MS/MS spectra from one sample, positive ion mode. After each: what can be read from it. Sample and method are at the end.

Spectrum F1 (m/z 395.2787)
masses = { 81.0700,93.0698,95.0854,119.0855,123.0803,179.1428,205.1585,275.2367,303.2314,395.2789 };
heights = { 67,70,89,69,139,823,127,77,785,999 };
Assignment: C23H39O5+; most likely C23H38O5 as [M+H]+. No structure assigned. Retention 6.0 min.
Peaks:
- m/z 81.0700 C6H9+
- m/z 93.0698 C7H9+
- m/z 95.0854 C7H11+
- m/z 119.0855 C9H11+
- m/z 123.0803 C8H11O+
- m/z 179.1428 C12H19O+
- m/z 205.1585 C14H21O+ (loss of C9H18O4)
- m/z 275.2367 C19H31O+ (loss of C4H8O4)
- m/z 303.2314 C20H31O2+ (loss of C3H8O3)
- m/z 395.2789 precursor
Possible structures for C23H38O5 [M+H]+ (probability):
- 0.12 CCCCCc1oc(C=CCCCCCCC(=O)OCC(O)CO)c(C)c1C (in silico)
- 0.88 none of these

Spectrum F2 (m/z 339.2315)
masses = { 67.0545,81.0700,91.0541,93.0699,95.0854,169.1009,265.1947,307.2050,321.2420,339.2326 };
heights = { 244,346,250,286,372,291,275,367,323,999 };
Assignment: The ion is C23H31O2+. This ion alone may not settle the call. Retention 6.0 min.
Peaks:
- m/z 67.0545 C5H7+
- m/z 81.0700 C6H9+
- m/z 91.0541 C7H7+
- m/z 93.0699 C7H9+
- m/z 95.0854 C7H11+
- m/z 169.1009 C13H13+ (loss of C10H18O2)
- m/z 265.1947 C20H25+ (loss of C3H6O2)
- m/z 307.2050 C22H27O+ (loss of CH4O)
- m/z 339.2326 precursor

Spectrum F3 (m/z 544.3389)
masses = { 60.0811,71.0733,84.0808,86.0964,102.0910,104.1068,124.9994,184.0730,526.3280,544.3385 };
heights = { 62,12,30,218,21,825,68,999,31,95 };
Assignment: [M+H]+ of LPC 20:4, C28H50NO7P (rule-based lipid annotation). Retention 6.1 min.
Peaks:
- m/z 60.0811 C3H10N+
- m/z 86.0964 C5H12N+
- m/z 104.1068 C5H14NO+
- m/z 124.9994 C2H6O4P+
- m/z 184.0730 C5H15NO4P+
- m/z 544.3385 precursor

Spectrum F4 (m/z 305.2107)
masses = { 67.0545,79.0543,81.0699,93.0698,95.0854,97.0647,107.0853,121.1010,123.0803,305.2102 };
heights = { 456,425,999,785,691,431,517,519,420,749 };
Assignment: The ion is C19H29O3+. Retention 6.1 min.
Peaks:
- m/z 67.0545 C5H7+
- m/z 79.0543 C6H7+
- m/z 81.0699 C6H9+
- m/z 93.0698 C7H9+
- m/z 95.0854 C7H11+
- m/z 97.0647 C6H9O+
- m/z 107.0853 C8H11+ (loss of C11H18O3)
- m/z 121.1010 C9H13+ (loss of C10H16O3)
- m/z 123.0803 C8H11O+ (loss of C11H18O2)
- m/z 305.2102 precursor

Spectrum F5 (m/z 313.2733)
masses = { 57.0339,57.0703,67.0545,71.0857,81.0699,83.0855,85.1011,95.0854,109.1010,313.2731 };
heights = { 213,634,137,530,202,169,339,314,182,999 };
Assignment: The ion is C19H37O3+. Retention 6.1 min.
Peaks:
- m/z 57.0339 C3H5O+
- m/z 57.0703 C4H9+
- m/z 67.0545 C5H7+
- m/z 71.0857 C5H11+
- m/z 81.0699 C6H9+
- m/z 83.0855 C6H11+
- m/z 85.1011 C6H13+
- m/z 95.0854 C7H11+
- m/z 109.1010 C8H13+
- m/z 313.2731 precursor

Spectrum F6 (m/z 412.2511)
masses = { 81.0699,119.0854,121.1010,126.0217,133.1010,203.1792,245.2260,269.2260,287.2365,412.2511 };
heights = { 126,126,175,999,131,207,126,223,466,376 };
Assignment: FA 20:4 amide of taurine, C22H37NO4S, [M+H]+ (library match). Retention 6.1 min.
Peaks:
- m/z 81.0699 C6H9+
- m/z 119.0854 C9H11+
- m/z 121.1010 C9H13+
- m/z 126.0217 C2H8NO3S+
- m/z 133.1010 C10H13+
- m/z 203.1792 C15H23+
- m/z 245.2260 C18H29+ (loss of C4H9NO4S)
- m/z 269.2260 C20H29+ (loss of C2H9NO4S)
- m/z 287.2365 C20H31O+ (loss of C2H7NO3S)
- m/z 412.2511 precursor

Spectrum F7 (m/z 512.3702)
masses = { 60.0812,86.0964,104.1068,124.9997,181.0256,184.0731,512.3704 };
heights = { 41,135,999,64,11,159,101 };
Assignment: The ion is C25H55NO7P+. Retention 6.2 min.
Peaks:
- m/z 60.0812 C3H10N+
- m/z 86.0964 C5H12N+
- m/z 104.1068 C5H14NO+
- m/z 124.9997 C2H6O4P+
- m/z 184.0731 C5H15NO4P+
- m/z 512.3704 precursor

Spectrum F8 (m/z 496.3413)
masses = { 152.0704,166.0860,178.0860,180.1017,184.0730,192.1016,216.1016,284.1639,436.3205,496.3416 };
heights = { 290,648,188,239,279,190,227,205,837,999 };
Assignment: Lipid: LPC 16:0 (C24H50NO7P, [M+H]+). The spectrum gives chain length, not branching or attachment site. Retention 6.2 min.
Peaks:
- m/z 152.0704 C8H10NO2+
- m/z 166.0860 C9H12NO2+
- m/z 178.0860 C10H12NO2+
- m/z 180.1017 C10H14NO2+
- m/z 184.0730 C5H15NO4P+
- m/z 192.1016 C11H14NO2+
- m/z 216.1016 C13H14NO2+
- m/z 496.3416 precursor

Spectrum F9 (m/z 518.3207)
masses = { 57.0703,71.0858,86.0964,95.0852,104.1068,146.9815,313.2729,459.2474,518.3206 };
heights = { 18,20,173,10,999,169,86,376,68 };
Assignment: [M+Na]+ of LPC 16:0, C24H50NO7P; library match, given at the level the spectrum supports. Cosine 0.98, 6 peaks. Retention 6.3 min.
Peaks:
- m/z 86.0964 C5H12N+
- m/z 95.0852 C7H11+
- m/z 104.1068 C5H14NO+
- m/z 146.9815 C2H5NaO4P+
- m/z 313.2729 C19H37O3+
- m/z 459.2474 C21H41NaO7P+ (loss of C3H9N)
- m/z 518.3206 precursor

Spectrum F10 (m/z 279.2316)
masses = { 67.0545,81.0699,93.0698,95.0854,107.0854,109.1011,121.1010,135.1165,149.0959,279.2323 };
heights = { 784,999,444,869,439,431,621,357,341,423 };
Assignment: The ion is C18H31O2+. Retention 6.3 min.
Peaks:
- m/z 67.0545 C5H7+
- m/z 81.0699 C6H9+ (loss of C12H22O2)
- m/z 93.0698 C7H9+ (loss of C11H22O2)
- m/z 95.0854 C7H11+ (loss of C11H20O2)
- m/z 107.0854 C8H11+ (loss of C10H20O2)
- m/z 109.1011 C8H13+ (loss of C10H18O2)
- m/z 121.1010 C9H13+ (loss of C9H18O2)
- m/z 135.1165 C10H15+ (loss of C8H16O2)
- m/z 149.0959 C10H13O+ (loss of C8H18O)
- m/z 279.2323 precursor

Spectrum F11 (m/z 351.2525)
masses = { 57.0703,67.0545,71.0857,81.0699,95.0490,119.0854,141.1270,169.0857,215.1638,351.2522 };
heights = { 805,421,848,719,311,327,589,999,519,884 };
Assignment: The ion is C21H35O4+. Retention 6.3 min.
Peaks:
- m/z 57.0703 C4H9+
- m/z 67.0545 C5H7+
- m/z 71.0857 C5H11+
- m/z 81.0699 C6H9+
- m/z 95.0490 C6H7O+
- m/z 119.0854 C9H11+
- m/z 141.1270 C9H17O+
- m/z 169.0857 C9H13O3+ (loss of C12H22O)
- m/z 215.1638 C12H23O3+ (loss of C9H12O)
- m/z 351.2522 precursor

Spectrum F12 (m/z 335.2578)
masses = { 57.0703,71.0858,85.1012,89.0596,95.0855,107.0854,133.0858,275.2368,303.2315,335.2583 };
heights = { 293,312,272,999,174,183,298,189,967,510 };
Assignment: The ion is C21H35O3+. Retention 6.3 min.
Peaks:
- m/z 57.0703 C4H9+
- m/z 71.0858 C5H11+
- m/z 85.1012 C6H13+
- m/z 95.0855 C7H11+
- m/z 107.0854 C8H11+
- m/z 275.2368 C19H31O+ (loss of C2H4O2)
- m/z 303.2315 C20H31O2+ (loss of CH4O)
- m/z 335.2583 precursor

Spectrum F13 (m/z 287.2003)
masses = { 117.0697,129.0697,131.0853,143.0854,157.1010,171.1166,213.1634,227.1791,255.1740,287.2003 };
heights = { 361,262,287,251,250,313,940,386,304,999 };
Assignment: The ion is C19H27O2+. Retention 6.3 min.
Peaks:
- m/z 117.0697 C9H9+ (loss of C10H18O2)
- m/z 129.0697 C10H9+ (loss of C9H18O2)
- m/z 131.0853 C10H11+ (loss of C9H16O2)
- m/z 143.0854 C11H11+ (loss of C8H16O2)
- m/z 157.1010 C12H13+ (loss of C7H14O2)
- m/z 171.1166 C13H15+ (loss of C6H12O2)
- m/z 213.1634 C16H21+ (loss of C3H6O2)
- m/z 227.1791 C17H23+ (loss of C2H4O2)
- m/z 255.1740 C18H23O+ (loss of CH4O)
- m/z 287.2003 precursor

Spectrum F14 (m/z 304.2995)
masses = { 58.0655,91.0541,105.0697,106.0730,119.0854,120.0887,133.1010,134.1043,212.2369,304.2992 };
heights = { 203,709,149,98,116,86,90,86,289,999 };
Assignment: The ion is C21H38N+. Retention 6.4 min.
Peaks:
- m/z 58.0655 C3H8N+
- m/z 91.0541 C7H7+
- m/z 105.0697 C8H9+ (loss of C13H29N)
- m/z 119.0854 C9H11+ (loss of C12H27N)
- m/z 133.1010 C10H13+ (loss of C11H25N)
- m/z 212.2369 C14H30N+ (loss of C7H8)
- m/z 304.2992 precursor

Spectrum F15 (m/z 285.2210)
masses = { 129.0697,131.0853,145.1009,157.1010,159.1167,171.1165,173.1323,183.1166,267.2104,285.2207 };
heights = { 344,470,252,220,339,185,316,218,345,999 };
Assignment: The ion is C20H29O+. Retention 6.4 min.
Peaks:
- m/z 129.0697 C10H9+ (loss of C10H20O)
- m/z 131.0853 C10H11+ (loss of C10H18O)
- m/z 145.1009 C11H13+ (loss of C9H16O)
- m/z 157.1010 C12H13+ (loss of C8H16O)
- m/z 159.1167 C12H15+ (loss of C8H14O)
- m/z 171.1165 C13H15+ (loss of C7H14O)
- m/z 173.1323 C13H17+ (loss of C7H12O)
- m/z 183.1166 C14H15+ (loss of C6H14O)
- m/z 267.2104 C20H27+ (loss of H2O)
- m/z 285.2207 precursor

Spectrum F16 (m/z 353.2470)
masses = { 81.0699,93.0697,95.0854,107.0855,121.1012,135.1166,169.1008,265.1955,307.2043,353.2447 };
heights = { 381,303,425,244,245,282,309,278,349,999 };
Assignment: Unassigned. Retention 6.4 min.

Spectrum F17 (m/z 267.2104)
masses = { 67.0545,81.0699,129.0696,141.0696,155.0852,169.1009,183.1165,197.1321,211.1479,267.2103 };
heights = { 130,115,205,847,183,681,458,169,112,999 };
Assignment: The ion is C20H27+. Retention 6.4 min.
Peaks:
- m/z 67.0545 C5H7+
- m/z 81.0699 C6H9+ (loss of C14H18)
- m/z 129.0696 C10H9+ (loss of C10H18)
- m/z 141.0696 C11H9+ (loss of C9H18)
- m/z 155.0852 C12H11+ (loss of C8H16)
- m/z 169.1009 C13H13+ (loss of C7H14)
- m/z 183.1165 C14H15+ (loss of C6H12)
- m/z 197.1321 C15H17+ (loss of C5H10)
- m/z 211.1479 C16H19+ (loss of C4H8)
- m/z 267.2103 precursor

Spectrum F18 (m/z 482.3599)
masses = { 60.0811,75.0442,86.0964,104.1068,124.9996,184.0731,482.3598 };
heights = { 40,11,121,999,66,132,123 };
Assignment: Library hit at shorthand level: LPC O-16:0 | C24H52NO6P | [M+H]+. The spectrum gives chain length, not branching or attachment site. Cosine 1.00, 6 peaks. Retention 6.5 min.
Peaks:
- m/z 60.0811 C3H10N+
- m/z 75.0442 C3H7O2+
- m/z 86.0964 C5H12N+
- m/z 104.1068 C5H14NO+
- m/z 124.9996 C2H6O4P+
- m/z 184.0731 C5H15NO4P+
- m/z 482.3598 precursor

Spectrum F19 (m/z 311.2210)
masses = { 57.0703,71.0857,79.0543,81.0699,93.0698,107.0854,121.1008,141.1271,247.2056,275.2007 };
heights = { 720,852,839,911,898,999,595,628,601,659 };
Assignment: The ion is C18H31O4+. Retention 6.5 min.
Peaks:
- m/z 57.0703 C4H9+
- m/z 71.0857 C5H11+
- m/z 79.0543 C6H7+
- m/z 81.0699 C6H9+
- m/z 93.0698 C7H9+
- m/z 107.0854 C8H11+
- m/z 121.1008 C9H13+ (loss of C9H18O4)
- m/z 141.1271 C9H17O+ (loss of C9H14O3)
- m/z 247.2056 C17H27O+ (loss of CH2O2 + H2O)
- m/z 275.2007 C18H27O2+ (loss of 2 H2O)

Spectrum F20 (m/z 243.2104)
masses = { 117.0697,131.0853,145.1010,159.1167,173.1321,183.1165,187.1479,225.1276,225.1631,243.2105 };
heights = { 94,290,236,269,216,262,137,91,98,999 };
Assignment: The ion is C18H27+. Retention 6.6 min.
Peaks:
- m/z 117.0697 C9H9+ (loss of C9H18)
- m/z 131.0853 C10H11+ (loss of C8H16)
- m/z 145.1010 C11H13+ (loss of C7H14)
- m/z 159.1167 C12H15+ (loss of C6H12)
- m/z 173.1321 C13H17+ (loss of C5H10)
- m/z 187.1479 C14H19+ (loss of C4H8)
- m/z 243.2105 precursor
Possible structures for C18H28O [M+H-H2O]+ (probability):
- 0.04 CCC=CCC=CCC=CC=CC(O)CC=CCC (in silico)
- 0.03 CCC=CCC=CC=CC(O)CC=CCC=CCC (in silico)
- 0.03 CCC=CCC=CCC=CCC=CC=CC(O)CC (in silico)
- 0.90 none of these

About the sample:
Source given for the study: environmental samples
Acquired on: Q Exactive
Study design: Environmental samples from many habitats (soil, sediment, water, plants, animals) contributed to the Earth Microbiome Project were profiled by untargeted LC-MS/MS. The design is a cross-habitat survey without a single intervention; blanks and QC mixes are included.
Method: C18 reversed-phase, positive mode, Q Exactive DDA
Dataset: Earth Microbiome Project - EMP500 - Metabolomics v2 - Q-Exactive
